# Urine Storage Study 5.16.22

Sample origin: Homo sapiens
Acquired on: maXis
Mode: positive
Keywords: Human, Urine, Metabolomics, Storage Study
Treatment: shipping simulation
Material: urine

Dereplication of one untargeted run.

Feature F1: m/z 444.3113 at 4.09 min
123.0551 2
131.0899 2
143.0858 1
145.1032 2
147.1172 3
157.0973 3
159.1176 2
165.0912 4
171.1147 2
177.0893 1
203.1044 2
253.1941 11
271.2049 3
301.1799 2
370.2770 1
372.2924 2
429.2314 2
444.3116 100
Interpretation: Ion formula C27H42NO4+; adduct and structure open. Likely class: Steroids and steroid derivatives.
Structure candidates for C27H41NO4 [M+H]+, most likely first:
CC(=O)OC1CCC2(C)C(=CCC3C2CCC2(C)C3CC(N3CCCC3)C2OC(C)=O)C1 (20%)
other (80%)
Peaks:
444.3116: C27H42NO4+ precursor
301.1799: C19H25O3+
271.2049: C19H27O+
253.1941: C19H25+
165.0912: C10H13O2+
159.1176: C12H15+
147.1172: C11H15+
143.0858: C11H11+

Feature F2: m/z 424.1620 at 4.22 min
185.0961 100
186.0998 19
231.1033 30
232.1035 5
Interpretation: Ion formula C20H26NO9+; adduct and structure open. Likely class: Organooxygen compounds.
Peaks:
231.1033: C17H13N+•
185.0961: C13H13O+

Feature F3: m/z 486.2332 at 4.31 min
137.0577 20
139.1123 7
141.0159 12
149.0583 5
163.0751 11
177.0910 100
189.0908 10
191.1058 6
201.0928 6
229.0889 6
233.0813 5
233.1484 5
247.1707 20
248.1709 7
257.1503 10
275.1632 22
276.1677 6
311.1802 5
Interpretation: Ion C23H36NO10+, likely [M+NH4]+ of C23H32O10; structure open.
Peaks:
275.1632: C17H23O3+
233.0813: C13H13O4+
191.1058: C12H15O2+
189.0908: C12H13O2+
177.0910: C11H13O2+
163.0751: C10H11O2+
139.1123: C9H15O+
